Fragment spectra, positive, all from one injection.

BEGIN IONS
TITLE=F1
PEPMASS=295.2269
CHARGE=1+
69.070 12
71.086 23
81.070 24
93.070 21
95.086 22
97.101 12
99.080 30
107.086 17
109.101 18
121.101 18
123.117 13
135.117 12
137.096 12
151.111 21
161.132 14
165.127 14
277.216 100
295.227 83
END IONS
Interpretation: The ion is C18H31O3+. Class: Fatty Acyls. Retention time: 5.0 min. Energy setting: 30.
Assigned peaks: 295.227 C18H31O3+ precursor; 277.216 C18H29O2+ (H2O lost); 165.127 C11H17O+; 161.132 C12H17+; 151.111 C10H15O+; 137.096 C9H13O+; 135.117 C10H15+; 123.117 C9H15+; 121.101 C9H13+; 109.101 C8H13+; 107.086 C8H11+; 99.080 C6H11O+; 97.101 C7H13+; 95.086 C7H11+; 93.070 C7H9+; 81.070 C6H9+; 71.086 C5H11+; 69.070 C5H9+

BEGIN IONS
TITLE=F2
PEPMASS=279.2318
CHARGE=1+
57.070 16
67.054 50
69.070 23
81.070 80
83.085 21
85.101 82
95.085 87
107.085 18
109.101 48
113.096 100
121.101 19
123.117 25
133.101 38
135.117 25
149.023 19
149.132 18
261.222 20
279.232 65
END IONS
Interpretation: The ion is C18H31O2+. Class: Fatty Acyls. Retention time: 5.0 min. Energy setting: 30.
Assigned peaks: 279.232 C18H31O2+ precursor; 261.222 C18H29O+ (H2O lost); 149.132 C11H17+; 135.117 C10H15+; 133.101 C10H13+; 123.117 C9H15+; 121.101 C9H13+; 113.096 C7H13O+; 109.101 C8H13+; 107.085 C8H11+; 95.085 C7H11+; 85.101 C6H13+; 83.085 C6H11+; 81.070 C6H9+; 69.070 C5H9+; 67.054 C5H7+; 57.070 C4H9+

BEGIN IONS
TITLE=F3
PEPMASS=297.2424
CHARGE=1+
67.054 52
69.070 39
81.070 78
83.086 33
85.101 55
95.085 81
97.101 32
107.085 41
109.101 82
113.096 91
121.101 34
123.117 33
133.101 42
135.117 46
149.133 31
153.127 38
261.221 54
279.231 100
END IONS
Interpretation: The ion is C18H33O3+. Retention time: 5.0 min. Energy setting: 30.
Assigned peaks: 279.231 C18H31O2+ (H2O lost); 261.221 C18H29O+ (2 H2O lost); 153.127 C10H17O+; 149.133 C11H17+; 135.117 C10H15+; 133.101 C10H13+; 123.117 C9H15+; 121.101 C9H13+; 113.096 C7H13O+; 109.101 C8H13+; 107.085 C8H11+; 97.101 C7H13+; 95.085 C7H11+; 85.101 C6H13+; 83.086 C6H11+; 81.070 C6H9+; 69.070 C5H9+; 67.054 C5H7+

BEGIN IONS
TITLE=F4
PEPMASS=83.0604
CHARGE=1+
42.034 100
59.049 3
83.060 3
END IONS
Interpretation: The ion is C4H7N2+. Retention time: 5.0 min. Energy setting: 30.
Assigned peaks: 83.060 C4H7N2+ precursor; 42.034 C2H4N+ (C2H3N lost)

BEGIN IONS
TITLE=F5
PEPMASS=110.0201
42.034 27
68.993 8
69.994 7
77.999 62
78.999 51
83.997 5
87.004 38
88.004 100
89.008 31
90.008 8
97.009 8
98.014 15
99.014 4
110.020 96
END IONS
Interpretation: Not annotated. Retention time: 5.0 min. Energy setting: 30.

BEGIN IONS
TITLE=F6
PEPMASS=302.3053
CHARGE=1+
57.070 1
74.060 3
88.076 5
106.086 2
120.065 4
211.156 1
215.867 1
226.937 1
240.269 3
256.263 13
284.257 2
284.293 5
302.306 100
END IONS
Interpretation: The ion is C18H40NO2+. Retention time: 5.0 min. Energy setting: 30.
Assigned peaks: 302.306 C18H40NO2+ precursor; 256.263 C16H34NO+ (C2H6O lost); 240.269 C16H34N+ (C2H6O2 lost); 106.086 C4H12NO2+; 88.076 C4H10NO+; 74.060 C3H8NO+; 57.070 C4H9+
Chance of each structure: stearic acid, CCCCCCCCCCCCCCCCCC(=O)O as [M+NH4]+: 30%; 2,2'-(Tetradecylimino)diethanol, CCCCCCCCCCCCCCN(CCO)CCO as [M+H]+: 3%; none of these: 67%

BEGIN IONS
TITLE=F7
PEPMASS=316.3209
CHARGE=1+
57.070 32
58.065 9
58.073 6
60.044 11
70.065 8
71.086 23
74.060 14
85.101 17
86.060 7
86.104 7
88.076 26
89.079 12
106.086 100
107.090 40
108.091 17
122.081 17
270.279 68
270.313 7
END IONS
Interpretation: The ion is C19H42NO2+. Retention time: 5.0 min. Energy setting: 30.
Assigned peaks: 270.279 C17H36NO+ (C2H6O lost); 85.101 C6H13+; 71.086 C5H11+; 57.070 C4H9+

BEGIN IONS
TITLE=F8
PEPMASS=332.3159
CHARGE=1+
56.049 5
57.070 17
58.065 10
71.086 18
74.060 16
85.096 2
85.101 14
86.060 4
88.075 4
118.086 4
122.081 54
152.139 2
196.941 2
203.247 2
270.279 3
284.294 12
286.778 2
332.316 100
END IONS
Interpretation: The ion is C19H42NO3+. Class: Organonitrogen compounds. Retention time: 5.0 min. Energy setting: 30.
Assigned peaks: 332.316 C19H42NO3+ precursor; 284.294 C18H38NO+ (CH4O2 lost); 270.279 C17H36NO+ (C2H6O2 lost); 122.081 C4H12NO3+; 118.086 C5H12NO2+; 88.075 C4H10NO+; 86.060 C4H8NO+; 85.101 C6H13+; 74.060 C3H8NO+; 71.086 C5H11+; 58.065 C3H8N+; 57.070 C4H9+; 56.049 C3H6N+

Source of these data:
Species: Lacticaseibacillus casei
Instrument: Thermo Orbitrap Exploris 120
This injection: method: positive ion mode, reversed phase; genotype: wild type; material: bacterial cells; treatment: hydrogen peroxide oxidative stress; medium: MRS; time: 2 hours; dose: 1.5 mM
Title: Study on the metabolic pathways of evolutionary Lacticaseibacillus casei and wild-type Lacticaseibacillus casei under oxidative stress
